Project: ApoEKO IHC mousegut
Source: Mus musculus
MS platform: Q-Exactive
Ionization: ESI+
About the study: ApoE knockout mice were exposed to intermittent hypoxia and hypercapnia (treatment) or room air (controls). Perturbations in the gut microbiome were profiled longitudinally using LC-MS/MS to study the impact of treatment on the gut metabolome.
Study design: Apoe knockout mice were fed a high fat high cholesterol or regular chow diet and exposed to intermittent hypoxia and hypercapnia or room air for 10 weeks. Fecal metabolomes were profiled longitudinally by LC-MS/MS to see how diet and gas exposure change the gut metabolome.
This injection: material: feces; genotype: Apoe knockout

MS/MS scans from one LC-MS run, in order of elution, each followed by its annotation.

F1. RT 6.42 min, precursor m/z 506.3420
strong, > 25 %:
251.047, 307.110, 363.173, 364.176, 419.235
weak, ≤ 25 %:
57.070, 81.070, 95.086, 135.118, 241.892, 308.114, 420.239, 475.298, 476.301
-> No confident match or formula.

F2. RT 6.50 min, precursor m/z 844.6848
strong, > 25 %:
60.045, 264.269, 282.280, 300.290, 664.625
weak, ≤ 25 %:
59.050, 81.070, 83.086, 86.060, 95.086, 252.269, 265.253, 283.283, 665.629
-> C48H94NO10+; most likely C48H93NO10 as [M+H]+. No structure assigned. Confidence 0.95.
Assigned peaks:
  664.625 C42H82NO4+
  300.290 C18H38NO2+
  282.280 C18H36NO+
  265.253 C18H33O+
  264.269 C18H34N+
  252.269 C17H34N+
  95.086 C7H11+
  86.060 C4H8NO+
  83.086 C6H11+
  81.070 C6H9+
  60.045 C2H6NO+
  59.050 C3H7O+

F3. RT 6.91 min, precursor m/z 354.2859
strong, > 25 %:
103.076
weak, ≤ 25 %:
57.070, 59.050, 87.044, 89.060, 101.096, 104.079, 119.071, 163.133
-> C17H40NO6+; most likely C17H36O6 as [M+NH4]+. No structure assigned. Confidence 0.94.
Structure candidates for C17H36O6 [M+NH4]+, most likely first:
  CCCCOCCOCCOCOCCOCCOCCCC: 0.42
  not listed: 0.58
Assigned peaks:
  103.076 C5H11O2+
  87.044 C4H7O2+
  59.050 C3H7O+

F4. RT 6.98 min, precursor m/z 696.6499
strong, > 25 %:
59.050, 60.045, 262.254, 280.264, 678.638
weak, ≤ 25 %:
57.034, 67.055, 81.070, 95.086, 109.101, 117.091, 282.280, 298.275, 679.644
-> Composition C43H86NO5+; not identified further. Confidence 0.98.
Assigned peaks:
  678.638 C43H84NO4+ (loss of H2O)
  298.275 C18H36NO2+
  282.280 C18H36NO+
  280.264 C18H34NO+
  262.254 C18H32N+
  117.091 C6H13O2+
  109.101 C8H13+
  95.086 C7H11+
  81.070 C6H9+
  67.055 C5H7+
  60.045 C2H6NO+
  59.050 C3H7O+
  57.034 C3H5O+

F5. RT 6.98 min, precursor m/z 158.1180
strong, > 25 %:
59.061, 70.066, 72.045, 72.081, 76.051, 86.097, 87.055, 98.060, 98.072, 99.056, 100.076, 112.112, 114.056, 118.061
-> C8H16NO2+; most likely C8H15NO2 as [M+H]+. No structure assigned. Confidence 0.91.
Assigned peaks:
  114.056 C5H8NO2+ (loss of C3H8)
  112.112 C7H14N+ (loss of CH2O2)
  100.076 C5H10NO+ (loss of C3H6O)
  98.060 C5H8NO+ (loss of C3H8O)
  86.097 C5H12N+ (loss of C3H4O2)
  72.081 C4H10N+ (loss of C4H6O2)
  72.045 C3H6NO+ (loss of C5H10O)
  70.066 C4H8N+ (loss of C4H8O2)

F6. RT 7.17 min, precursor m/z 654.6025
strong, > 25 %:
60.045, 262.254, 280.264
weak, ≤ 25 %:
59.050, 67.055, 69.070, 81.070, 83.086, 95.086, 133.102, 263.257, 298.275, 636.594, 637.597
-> Composition C40H80NO5+; not identified further. Confidence 1.00.
Assigned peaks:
  636.594 C40H78NO4+ (loss of H2O)
  298.275 C18H36NO2+
  280.264 C18H34NO+
  262.254 C18H32N+
  133.102 C10H13+
  95.086 C7H11+
  83.086 C6H11+
  81.070 C6H9+
  69.070 C5H9+
  67.055 C5H7+
  60.045 C2H6NO+
  59.050 C3H7O+

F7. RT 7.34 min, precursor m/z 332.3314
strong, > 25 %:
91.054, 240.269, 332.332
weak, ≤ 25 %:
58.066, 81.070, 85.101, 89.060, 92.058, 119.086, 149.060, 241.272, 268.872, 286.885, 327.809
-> Benzyl-dimethyl-tetradecylammonium, CCCCCCCCCCCCCC[N+](C)(C)Cc1ccccc1 or a close isomer (C23H42N, [M]+). Confidence 0.95.
Structure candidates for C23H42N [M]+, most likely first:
  Benzyl-dimethyl-tetradecylammonium, CCCCCCCCCCCCCC[N+](C)(C)Cc1ccccc1: 0.95
  not listed: 0.05
Assigned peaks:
  332.332 C23H42N+ (precursor)
  240.269 C16H34N+ (loss of C7H8)
  119.086 C9H11+
  91.054 C7H7+
  58.066 C3H8N+

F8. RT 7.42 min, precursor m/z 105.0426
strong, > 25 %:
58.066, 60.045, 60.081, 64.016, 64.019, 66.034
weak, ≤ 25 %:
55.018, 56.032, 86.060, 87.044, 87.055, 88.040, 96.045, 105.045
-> Composition C4H6N2Na+; not identified further. This ion alone may not settle the call. Confidence 0.97.
Assigned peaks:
  66.034 C4H4N+ (loss of H2NNa)
  64.019 C4H2N+ (loss of H4NNa)
  64.016 C2H3NNa+ (loss of C2H3N)

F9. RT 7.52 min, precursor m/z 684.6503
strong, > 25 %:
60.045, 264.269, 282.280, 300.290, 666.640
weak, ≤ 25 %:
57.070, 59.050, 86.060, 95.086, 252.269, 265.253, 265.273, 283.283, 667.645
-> C42H86NO5+; most likely C42H85NO5 as [M+H]+. No structure assigned. Confidence 0.99.
Assigned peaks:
  666.640 C42H84NO4+ (loss of H2O)
  300.290 C18H38NO2+
  282.280 C18H36NO+
  265.253 C18H33O+
  264.269 C18H34N+
  252.269 C17H34N+
  95.086 C7H11+
  86.060 C4H8NO+
  60.045 C2H6NO+
  59.050 C3H7O+
  57.070 C4H9+

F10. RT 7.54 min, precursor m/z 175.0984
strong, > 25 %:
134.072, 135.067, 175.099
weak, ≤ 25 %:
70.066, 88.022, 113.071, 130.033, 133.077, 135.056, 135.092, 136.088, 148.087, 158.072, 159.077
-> Composition C9H11N4+; not identified further. Confidence 0.91.
Assigned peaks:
  175.099 C9H11N4+ (precursor)
  158.072 C9H8N3+ (loss of NH3)
  148.087 C8H10N3+ (loss of HCN)
  136.088 C7H10N3+ (loss of C2HN)
  135.092 C8H11N2+ (loss of CN2)
  135.067 C6H7N4+ (loss of C3H4)
  134.072 C7H8N3+ (loss of C2H3N)
  133.077 C8H9N2+ (loss of CH2N2)
  70.066 C4H8N+

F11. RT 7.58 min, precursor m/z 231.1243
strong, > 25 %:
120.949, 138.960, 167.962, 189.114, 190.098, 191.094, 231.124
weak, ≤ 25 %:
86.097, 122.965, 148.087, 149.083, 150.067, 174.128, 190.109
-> Composition C12H15N4O+; not identified further. This ion alone may not settle the call. Confidence 0.93.
Assigned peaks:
  231.124 C12H15N4O+ (precursor)
  191.094 C9H11N4O+ (loss of C3H4)
  190.098 C10H12N3O+ (loss of C2H3N)
  189.114 C10H13N4+ (loss of C2H2O)
  150.067 C7H8N3O+ (loss of C5H7N)
  149.083 C7H9N4+ (loss of C5H6O)
  148.087 C8H10N3+ (loss of C4H5NO)

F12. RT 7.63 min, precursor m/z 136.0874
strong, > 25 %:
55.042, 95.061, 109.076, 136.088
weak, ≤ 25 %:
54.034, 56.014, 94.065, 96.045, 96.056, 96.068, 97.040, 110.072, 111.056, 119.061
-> Composition C7H10N3+; not identified further. Confidence 0.96.
Assigned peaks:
  136.088 C7H10N3+ (precursor)
  119.061 C7H7N2+ (loss of NH3)
  110.072 C5H8N3+ (loss of C2H2)
  109.076 C6H9N2+ (loss of HCN)
  96.056 C4H6N3+ (loss of C3H4)
  95.061 C5H7N2+ (loss of C2H3N)
  94.065 C6H8N+ (loss of CH2N2)
  54.034 C3H4N+ (loss of C4H6N2)

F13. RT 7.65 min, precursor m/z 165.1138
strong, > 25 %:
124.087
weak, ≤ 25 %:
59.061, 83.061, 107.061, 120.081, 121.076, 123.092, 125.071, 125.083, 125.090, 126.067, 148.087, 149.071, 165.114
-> Composition C8H13N4+; not identified further. Confidence 1.00.
Assigned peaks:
  165.114 C8H13N4+ (precursor)
  148.087 C8H10N3+ (loss of NH3)
  125.083 C5H9N4+ (loss of C3H4)
  124.087 C6H10N3+ (loss of C2H3N)
  83.061 C4H7N2+ (loss of C4H6N2)

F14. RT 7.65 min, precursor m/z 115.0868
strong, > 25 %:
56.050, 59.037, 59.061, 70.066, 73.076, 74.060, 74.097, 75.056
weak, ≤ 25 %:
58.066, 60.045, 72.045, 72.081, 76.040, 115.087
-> Composition C5H11N2O+; not identified further. Confidence 0.94.
Assigned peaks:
  115.087 C5H11N2O+ (precursor)
  75.056 C2H7N2O+ (loss of C3H4)
  74.060 C3H8NO+ (loss of C2H3N)
  73.076 C3H9N2+ (loss of C2H2O)
  72.081 C4H10N+ (loss of HNCO)
  72.045 C3H6NO+ (loss of C2H5N)
  70.066 C4H8N+ (loss of CH3NO)
  60.045 C2H6NO+ (loss of C3H5N)
  59.061 C2H7N2+ (loss of C3H4O)
  58.066 C3H8N+ (loss of C2H3NO)
  56.050 C3H6N+ (loss of C2H5NO)

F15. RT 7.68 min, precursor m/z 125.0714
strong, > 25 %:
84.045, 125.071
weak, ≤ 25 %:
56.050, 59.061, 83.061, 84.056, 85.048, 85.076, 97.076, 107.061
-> Composition C6H9N2O+; not identified further. Confidence 1.00.
Assigned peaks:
  125.071 C6H9N2O+ (precursor)
  107.061 C6H7N2+ (loss of H2O)
  84.045 C4H6NO+ (loss of C2H3N)
  83.061 C4H7N2+ (loss of C2H2O)
  59.061 C2H7N2+ (loss of C4H2O)

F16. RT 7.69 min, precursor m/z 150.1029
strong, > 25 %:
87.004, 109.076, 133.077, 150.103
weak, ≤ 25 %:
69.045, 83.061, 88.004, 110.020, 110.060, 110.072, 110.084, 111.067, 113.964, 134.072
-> Composition C8H12N3+; not identified further. Confidence 0.99.
Assigned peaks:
  150.103 C8H12N3+ (precursor)
  134.072 C7H8N3+ (loss of CH4)
  133.077 C8H9N2+ (loss of NH3)
  110.072 C5H8N3+ (loss of C3H4)
  109.076 C6H9N2+ (loss of C2H3N)
  83.061 C4H7N2+ (loss of C4H5N)
  69.045 C3H5N2+ (loss of C5H7N)

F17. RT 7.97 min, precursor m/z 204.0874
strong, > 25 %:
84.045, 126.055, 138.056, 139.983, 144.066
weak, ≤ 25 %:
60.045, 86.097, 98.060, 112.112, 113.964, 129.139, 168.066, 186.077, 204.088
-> Composition C8H14NO5+; not identified further. Likely class: Organooxygen compounds. Confidence 1.00.
Assigned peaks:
  204.088 C8H14NO5+ (precursor)
  186.077 C8H12NO4+ (loss of H2O)
  168.066 C8H10NO3+ (loss of 2 H2O)
  144.066 C6H10NO3+ (loss of C2H4O2)
  138.056 C7H8NO2+ (loss of CH6O3)
  126.055 C6H8NO2+ (loss of C2H6O3)
  98.060 C5H8NO+
  86.097 C5H12N+
  84.045 C4H6NO+
  60.045 C2H6NO+
